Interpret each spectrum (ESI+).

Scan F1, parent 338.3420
large [20-100%]: 83.0862 [C6H11+] / 97.1017 [C7H13+] / 321.3153 [C22H41O+ loss of NH3] / 338.3418 [C22H44NO+ precursor] | medium [5-20%]: 57.0707 [C4H9+] / 69.0706 [C5H9+] / 81.0705 [C6H9+] / 95.0861 [C7H11+] / 101.0602 / 303.3047 [C22H39+ loss of H2O + NH3]
Call: Composition C22H44NO+; not identified further. Retention 2589 s.

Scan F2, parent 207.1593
large [20-100%]: 73.0655 [C4H9O+] / 80.9485 | medium [5-20%]: 59.0499 [C3H7O+] / 87.0447 [C4H7O2+] / 89.0603 [C4H9O2+] / 131.1069 [C7H15O2+ loss of C3H8O2]
Call: Likely formula C10H22O4 ([M+H]+, ion C10H23O4+). Likely class: Organooxygen compounds. Retention 2607 s.
Candidates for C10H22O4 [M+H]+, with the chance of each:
  COCC(C)OCC(C)OCC(C)O (0.23)
  3-[3-(3-methoxypropoxy)propoxy]propan-1-ol, COCCCOCCCOCCCO (0.05)
  1-[1-(2-methoxypropoxy)propan-2-yloxy]propan-2-ol, COC(C)COCC(C)OCC(C)O (0.03)
  none of these (0.69)

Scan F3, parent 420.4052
large [20-100%]: 71.0863 [C5H11+] / 85.1018 [C6H13+] / 89.0603 / 133.0861 / 151.0966 [C6H15O4+] / 171.1382 [C10H19O2+] / 403.3784 [C24H51O4+ loss of NH3] | medium [5-20%]: 57.0707 [C4H9+] / 107.0708 [C4H11O3+] / 149.0237
Call: Likely formula C24H50O4 ([M+NH4]+, ion C24H54NO4+). Likely class: Organooxygen compounds. Retention 2609 s.
Candidates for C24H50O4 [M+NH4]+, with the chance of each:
  2-[2-(2-octadecoxyethoxy)ethoxy]ethanol, CCCCCCCCCCCCCCCCCCOCCOCCOCCO (0.46)
  CC(C)CCCCCCCCCCCCCCCOCCOCCOCCO (in silico) (0.06)
  none of these (0.48)

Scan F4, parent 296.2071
large [20-100%]: 59.0499 [C3H7O+] / 87.0446 [C4H7O2+] / 101.0602 [C5H9O2+] / 117.0913 [C6H13O2+] / 279.1802 [C13H27O6+ loss of NH3] | medium [5-20%]: 175.1329 [C9H19O3+] / 251.1856 [C12H27O5+ loss of CH3NO] | small [0-5%]: 145.0861 [C7H13O3+] / 163.0963 [C7H15O4+] / 203.1283 [C10H19O4+ loss of C3H11NO2]
Call: Likely formula C13H26O6 ([M+NH4]+, ion C13H30NO6+). Retention 2618 s.
Candidates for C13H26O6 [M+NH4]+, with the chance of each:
  CC(O)COC(C)COC(C)COC(C)COC=O (in silico) (0.09)
  O=COCCCOCCCOCCCOCCCO (in silico) (0.03)
  CC(COC(C)COC(C)COC(C)CO)OC=O (in silico) (0.03)
  none of these (0.85)

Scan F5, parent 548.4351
large [20-100%]: 105.0010 [C3H5O2S+] / 503.3769 [C28H55O5S+ loss of C2H7N] | medium [5-20%]: 57.0707 [C4H9+] / 71.0863 [C5H11+] / 73.0291 [C3H5O2+] / 83.0862 [C6H11+] / 85.1018 [C6H13+] / 97.1017 [C7H13+] / 123.0114 [C3H7O3S+] / 345.2100
Call: Likely formula C30H58O5S ([M+NH4]+, ion C30H62NO5S+). Likely class: Carboxylic acids and derivatives. Retention 2622 s.
Candidates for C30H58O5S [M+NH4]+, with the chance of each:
  Didodecyl 3,3'-sulphinylbispropionate, CCCCCCCCCCCCOC(=O)CC[S+]([O-])CCC(=O)OCCCCCCCCCCCC (0.45)
  CCCCCCCCCCCCOC(=O)CCSCCC(=O)OCCCCCCC(O)CCCCC (0.08)
  CCCCCCCCCCCCOC(=O)CCSCCC(OCCCCCCCCCCCC)=[O+][O-] (0.04)
  none of these (0.43)

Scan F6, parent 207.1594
large [20-100%]: 73.0655 [C4H9O+] / 80.9485 | medium [5-20%]: 59.0499 [C3H7O+] / 89.0602 [C4H9O2+] / 131.1068 [C7H15O2+ loss of C3H8O2] | small [0-5%]: 87.0444 [C4H7O2+] / 101.0966
Call: Likely formula C10H22O4 ([M+H]+, ion C10H23O4+). Likely class: Organooxygen compounds. Retention 2629 s.
Candidates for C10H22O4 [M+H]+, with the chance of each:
  COCC(C)OCC(C)OCC(C)O (0.23)
  3-[3-(3-methoxypropoxy)propoxy]propan-1-ol, COCCCOCCCOCCCO (0.05)
  1-[1-(2-methoxypropoxy)propan-2-yloxy]propan-2-ol, COC(C)COCC(C)OCC(C)O (0.03)
  none of these (0.69)

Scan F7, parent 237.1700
large [20-100%]: 59.0500 [C3H7O+] / 103.0759 [C5H11O2+] | medium [5-20%]: 87.0448 [C4H7O2+] / 117.0914 [C6H13O2+] / 237.1670 | small [0-5%]: 57.0343 / 100.0763 / 101.0602 [C5H9O2+] / 161.1177 [C8H17O3+ loss of C3H8O2] / 163.0753
Call: Likely formula C11H24O5 ([M+H]+, ion C11H25O5+). Likely class: Organooxygen compounds. Retention 2636 s.

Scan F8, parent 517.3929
large [20-100%]: 105.0009 [C3H5O2S+] | medium [5-20%]: 57.0707 [C4H9+] / 71.0862 [C5H11+] / 73.0291 [C3H5O2+] / 85.1018 [C6H13+] / 97.1017 [C7H13+] / 111.1172 [C8H15+] / 123.0113 [C3H7O3S+] / 331.1939 [C17H31O4S+] / 517.3928 [C29H57O5S+ precursor]
Call: Likely formula C29H56O5S ([M+H]+, ion C29H57O5S+). Likely class: Carboxylic acids and derivatives. Retention 2670 s.

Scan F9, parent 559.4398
large [20-100%]: 71.0862 [C5H11+] / 105.0009 [C3H5O2S+] | medium [5-20%]: 57.0706 [C4H9+] / 73.0291 [C3H5O2+] / 85.1017 [C6H13+] / 97.1017 [C7H13+] / 111.1172 [C8H15+] / 123.0113 [C3H7O3S+] / 345.2094 [C18H33O4S+] / 559.4394 [C32H63O5S+ precursor]
Call: Likely formula C32H62O5S ([M+H]+, ion C32H63O5S+). Likely class: Carboxylic acids and derivatives. Retention 2679 s.

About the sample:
Organism: Piper methysticum
Acquired on: Q Exactive
Study design: Leaf and stem tissues of five Piper species were profiled by untargeted mass spectrometry to chemotype them. Two cultivars of Piper methysticum are included. The design compares plant organs and species.
Material: stem
Strain: Issa
Project: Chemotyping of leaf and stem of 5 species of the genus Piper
Keywords: piper
